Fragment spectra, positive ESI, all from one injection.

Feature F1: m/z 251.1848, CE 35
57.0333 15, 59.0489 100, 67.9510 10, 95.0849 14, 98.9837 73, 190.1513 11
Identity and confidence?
Likely formula C12H26O5 ([M+H]+, ion C12H27O5+). Likely class: Organooxygen compounds. (p = 0.93). Retention time: 809 s.
Structure candidates for C12H26O5 [M+H]+, most likely first: Tetrapropylene glycol, CC(O)COC(C)COC(C)COC(C)CO 0.46; 3-[3-[3-(3-hydroxypropoxy)propoxy]propoxy]propan-1-ol, OCCCOCCCOCCCOCCCO 0.10; CC(O)COCC(C)OC(C)COCC(C)O 0.06; CC(O)COC(C)COCC(C)OCC(C)O 0.06; 1-[2-[2-(2-hydroxypropoxy)propoxy]propoxy]propan-2-ol, CC(O)COCC(C)OCC(C)OCC(C)O 0.06; none of these 0.26
Annotated peaks: 57.0333 = C3H5O+; 59.0489 = C3H7O+; 95.0849 = C7H11+

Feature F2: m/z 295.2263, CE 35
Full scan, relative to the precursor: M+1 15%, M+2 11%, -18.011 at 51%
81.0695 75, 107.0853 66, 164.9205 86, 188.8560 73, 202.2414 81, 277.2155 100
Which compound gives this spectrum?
The ion is C18H31O3+. (p = 0.97). Retention time: 776 s.
Annotated peaks: 81.0695 = C6H9+; 107.0853 = C8H11+; 277.2155 = C18H29O2+

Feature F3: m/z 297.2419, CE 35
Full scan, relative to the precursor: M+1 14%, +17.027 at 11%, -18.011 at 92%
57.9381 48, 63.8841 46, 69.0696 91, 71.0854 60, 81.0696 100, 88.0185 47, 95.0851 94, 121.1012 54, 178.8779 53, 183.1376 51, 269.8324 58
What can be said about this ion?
The ion is C18H33O3+. (p = 1.00). Retention time: 748 s.
Annotated peaks: 69.0696 = C5H9+; 71.0854 = C5H11+; 81.0696 = C6H9+; 95.0851 = C7H11+; 121.1012 = C9H13+; 183.1376 = C11H19O2+

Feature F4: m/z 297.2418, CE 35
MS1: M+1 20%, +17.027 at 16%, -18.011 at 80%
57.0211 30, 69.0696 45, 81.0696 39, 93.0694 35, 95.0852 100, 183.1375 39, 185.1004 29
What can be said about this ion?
The ion is C18H33O3+. (p = 1.00). Retention time: 797 s.
Annotated peaks: 69.0696 = C5H9+; 81.0696 = C6H9+; 93.0694 = C7H9+; 95.0852 = C7H11+; 183.1375 = C11H19O2+

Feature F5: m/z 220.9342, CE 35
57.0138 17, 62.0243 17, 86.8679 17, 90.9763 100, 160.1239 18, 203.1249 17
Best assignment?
Unassigned. Retention time: 739 s.

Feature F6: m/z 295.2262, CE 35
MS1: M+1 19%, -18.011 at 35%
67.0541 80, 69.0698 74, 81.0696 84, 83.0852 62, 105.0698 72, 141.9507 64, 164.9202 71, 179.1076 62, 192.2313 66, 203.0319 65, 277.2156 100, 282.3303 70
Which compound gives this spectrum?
The ion is C18H31O3+. (p = 0.98). Retention time: 817 s.
Annotated peaks: 67.0541 = C5H7+; 69.0698 = C5H9+; 81.0696 = C6H9+; 83.0852 = C6H11+; 105.0698 = C8H9+; 277.2156 = C18H29O2+

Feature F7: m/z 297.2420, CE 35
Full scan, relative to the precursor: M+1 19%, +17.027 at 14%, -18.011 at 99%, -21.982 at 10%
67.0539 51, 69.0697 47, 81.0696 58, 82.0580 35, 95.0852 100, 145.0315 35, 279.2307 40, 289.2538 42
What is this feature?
The ion is C18H33O3+. (p = 1.00). Retention time: 758 s.
Annotated peaks: 67.0539 = C5H7+; 69.0697 = C5H9+; 81.0696 = C6H9+; 95.0852 = C7H11+; 279.2307 = C18H31O2+

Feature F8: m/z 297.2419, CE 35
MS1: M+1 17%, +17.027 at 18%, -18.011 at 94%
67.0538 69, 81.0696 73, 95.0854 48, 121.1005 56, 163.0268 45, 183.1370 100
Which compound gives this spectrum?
The ion is C18H33O3+. (p = 1.00). Retention time: 765 s.
Annotated peaks: 67.0538 = C5H7+; 81.0696 = C6H9+; 95.0854 = C7H11+; 121.1005 = C9H13+; 183.1370 = C11H19O2+

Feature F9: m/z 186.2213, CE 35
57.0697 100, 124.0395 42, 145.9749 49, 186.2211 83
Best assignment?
The ion is C12H28N+. (p = 0.99). Retention time: 796 s.
Annotated peaks: 57.0697 = C4H9+; 186.2211 = precursor

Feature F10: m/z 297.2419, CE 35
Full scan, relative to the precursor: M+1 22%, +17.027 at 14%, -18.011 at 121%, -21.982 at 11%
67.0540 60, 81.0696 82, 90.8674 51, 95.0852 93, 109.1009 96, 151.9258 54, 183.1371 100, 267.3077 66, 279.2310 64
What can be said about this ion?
The ion is C18H33O3+. (p = 0.98). Retention time: 776 s.
Annotated peaks: 67.0540 = C5H7+; 81.0696 = C6H9+; 95.0852 = C7H11+; 109.1009 = C8H13+; 183.1371 = C11H19O2+; 279.2310 = C18H31O2+

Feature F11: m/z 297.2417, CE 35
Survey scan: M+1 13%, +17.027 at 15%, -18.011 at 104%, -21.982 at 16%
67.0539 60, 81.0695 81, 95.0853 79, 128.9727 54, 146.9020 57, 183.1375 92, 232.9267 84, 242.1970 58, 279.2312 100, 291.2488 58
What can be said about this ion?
The ion is C18H33O3+. (p = 1.00). Retention time: 807 s.
Annotated peaks: 67.0539 = C5H7+; 81.0695 = C6H9+; 95.0853 = C7H11+; 183.1375 = C11H19O2+; 279.2312 = C18H31O2+

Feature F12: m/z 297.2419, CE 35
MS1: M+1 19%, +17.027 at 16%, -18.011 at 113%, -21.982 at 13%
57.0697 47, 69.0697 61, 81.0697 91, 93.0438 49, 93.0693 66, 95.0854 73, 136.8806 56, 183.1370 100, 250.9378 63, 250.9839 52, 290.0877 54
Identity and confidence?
The ion is C18H33O3+. (p = 1.00). Retention time: 738 s.
Annotated peaks: 57.0697 = C4H9+; 69.0697 = C5H9+; 81.0697 = C6H9+; 93.0693 = C7H9+; 95.0854 = C7H11+; 183.1370 = C11H19O2+

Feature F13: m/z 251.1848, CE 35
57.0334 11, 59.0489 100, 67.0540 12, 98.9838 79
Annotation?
Likely formula C12H26O5 ([M+H]+, ion C12H27O5+). Likely class: Organooxygen compounds. (p = 0.95). Retention time: 767 s.
Structure candidates for C12H26O5 [M+H]+, most likely first: Tetrapropylene glycol, CC(O)COC(C)COC(C)COC(C)CO 0.46; 3-[3-[3-(3-hydroxypropoxy)propoxy]propoxy]propan-1-ol, OCCCOCCCOCCCOCCCO 0.10; CC(O)COCC(C)OC(C)COCC(C)O 0.06; CC(O)COC(C)COCC(C)OCC(C)O 0.06; 1-[2-[2-(2-hydroxypropoxy)propoxy]propoxy]propan-2-ol, CC(O)COCC(C)OCC(C)OCC(C)O 0.06; none of these 0.26
Annotated peaks: 57.0334 = C3H5O+; 59.0489 = C3H7O+; 67.0540 = C5H7+

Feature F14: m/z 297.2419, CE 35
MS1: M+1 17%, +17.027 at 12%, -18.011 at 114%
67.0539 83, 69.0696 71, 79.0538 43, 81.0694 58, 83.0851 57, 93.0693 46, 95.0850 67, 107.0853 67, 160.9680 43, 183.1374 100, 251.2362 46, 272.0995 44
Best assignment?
The ion is C18H33O3+. (p = 1.00). Retention time: 787 s.
Annotated peaks: 67.0539 = C5H7+; 69.0696 = C5H9+; 79.0538 = C6H7+; 81.0694 = C6H9+; 83.0851 = C6H11+; 93.0693 = C7H9+; 95.0850 = C7H11+; 107.0853 = C8H11+; 183.1374 = C11H19O2+; 251.2362 = C17H31O+

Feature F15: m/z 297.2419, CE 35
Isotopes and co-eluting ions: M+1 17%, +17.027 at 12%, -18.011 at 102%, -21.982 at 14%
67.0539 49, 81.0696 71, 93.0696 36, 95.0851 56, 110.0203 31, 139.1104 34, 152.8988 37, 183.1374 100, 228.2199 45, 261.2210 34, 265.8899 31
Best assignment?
The ion is C18H33O3+. (p = 0.92). Retention time: 780 s.
Annotated peaks: 67.0539 = C5H7+; 81.0696 = C6H9+; 93.0696 = C7H9+; 95.0851 = C7H11+; 139.1104 = C9H15O+; 183.1374 = C11H19O2+; 261.2210 = C18H29O+

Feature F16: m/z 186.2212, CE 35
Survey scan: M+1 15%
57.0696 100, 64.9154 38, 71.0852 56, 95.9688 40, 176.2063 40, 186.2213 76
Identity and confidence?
The ion is C12H28N+. Likely class: Organonitrogen compounds. (p = 1.00). Retention time: 737 s.
Annotated peaks: 57.0696 = C4H9+; 71.0852 = C5H11+; 186.2213 = precursor

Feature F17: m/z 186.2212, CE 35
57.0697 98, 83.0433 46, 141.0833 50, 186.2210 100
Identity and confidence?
The ion is C12H28N+. Likely class: Organonitrogen compounds. (p = 0.99). Retention time: 782 s.
Annotated peaks: 57.0697 = C4H9+; 186.2210 = precursor

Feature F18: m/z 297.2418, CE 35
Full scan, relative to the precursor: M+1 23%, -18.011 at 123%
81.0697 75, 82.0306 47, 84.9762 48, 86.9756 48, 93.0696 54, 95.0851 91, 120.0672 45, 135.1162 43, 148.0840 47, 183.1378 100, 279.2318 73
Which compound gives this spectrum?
The ion is C18H33O3+. (p = 0.95). Retention time: 751 s.
Annotated peaks: 81.0697 = C6H9+; 93.0696 = C7H9+; 95.0851 = C7H11+; 135.1162 = C10H15+; 183.1378 = C11H19O2+; 279.2318 = C18H31O2+

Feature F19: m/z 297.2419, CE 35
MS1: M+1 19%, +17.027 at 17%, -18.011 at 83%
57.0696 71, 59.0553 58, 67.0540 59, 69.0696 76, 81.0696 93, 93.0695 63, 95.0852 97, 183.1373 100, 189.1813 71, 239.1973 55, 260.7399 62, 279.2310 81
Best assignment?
The ion is C18H33O3+. (p = 0.98). Retention time: 762 s.
Annotated peaks: 57.0696 = C4H9+; 67.0540 = C5H7+; 69.0696 = C5H9+; 81.0696 = C6H9+; 93.0695 = C7H9+; 95.0852 = C7H11+; 183.1373 = C11H19O2+; 279.2310 = C18H31O2+

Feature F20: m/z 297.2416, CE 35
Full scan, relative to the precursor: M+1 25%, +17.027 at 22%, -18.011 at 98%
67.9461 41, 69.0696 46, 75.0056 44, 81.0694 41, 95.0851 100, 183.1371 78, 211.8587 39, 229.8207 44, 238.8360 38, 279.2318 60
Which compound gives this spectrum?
The ion is C18H33O3+. (p = 0.97). Retention time: 793 s.
Annotated peaks: 69.0696 = C5H9+; 81.0694 = C6H9+; 95.0851 = C7H11+; 183.1371 = C11H19O2+; 279.2318 = C18H31O2+

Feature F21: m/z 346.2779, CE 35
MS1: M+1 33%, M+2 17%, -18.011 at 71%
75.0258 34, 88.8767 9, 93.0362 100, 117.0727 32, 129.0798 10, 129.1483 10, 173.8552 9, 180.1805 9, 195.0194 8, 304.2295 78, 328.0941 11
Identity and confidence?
Not annotated. Retention time: 758 s.

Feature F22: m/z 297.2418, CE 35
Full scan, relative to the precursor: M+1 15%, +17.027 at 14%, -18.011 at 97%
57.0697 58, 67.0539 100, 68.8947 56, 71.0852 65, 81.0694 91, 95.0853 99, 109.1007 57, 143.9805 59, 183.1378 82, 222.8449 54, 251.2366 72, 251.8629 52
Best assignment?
The ion is C18H33O3+. Likely class: Fatty Acyls. (p = 1.00). Retention time: 772 s.
Annotated peaks: 57.0697 = C4H9+; 67.0539 = C5H7+; 71.0852 = C5H11+; 81.0694 = C6H9+; 95.0853 = C7H11+; 109.1007 = C8H13+; 183.1378 = C11H19O2+; 251.2366 = C17H31O+

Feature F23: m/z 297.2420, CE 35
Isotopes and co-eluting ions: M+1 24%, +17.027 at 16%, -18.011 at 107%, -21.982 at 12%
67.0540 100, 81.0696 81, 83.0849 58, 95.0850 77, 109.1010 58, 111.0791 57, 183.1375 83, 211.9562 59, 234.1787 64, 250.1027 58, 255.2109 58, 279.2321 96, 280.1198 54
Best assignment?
The ion is C18H33O3+. (p = 0.97). Retention time: 800 s.
Annotated peaks: 67.0540 = C5H7+; 81.0696 = C6H9+; 83.0849 = C6H11+; 95.0850 = C7H11+; 109.1010 = C8H13+; 111.0791 = C7H11O+; 183.1375 = C11H19O2+

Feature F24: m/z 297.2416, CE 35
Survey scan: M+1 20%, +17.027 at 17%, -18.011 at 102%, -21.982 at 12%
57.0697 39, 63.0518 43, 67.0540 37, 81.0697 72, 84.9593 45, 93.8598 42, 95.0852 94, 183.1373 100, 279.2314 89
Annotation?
The ion is C18H33O3+. Likely class: Fatty Acyls. (p = 1.00). Retention time: 741 s.
Annotated peaks: 57.0697 = C4H9+; 67.0540 = C5H7+; 81.0697 = C6H9+; 95.0852 = C7H11+; 183.1373 = C11H19O2+; 279.2314 = C18H31O2+

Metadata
Organism or sample type: Homo sapiens
Mass spectrometer: Obitrap ID-X Tribrid
Material: tibial bone
Method: HILIC, positive ESI, metabolomics
Time: 872 days post-mortem
Decomposition stage: Skeletonised
Clinical group: deceased body donor
Project: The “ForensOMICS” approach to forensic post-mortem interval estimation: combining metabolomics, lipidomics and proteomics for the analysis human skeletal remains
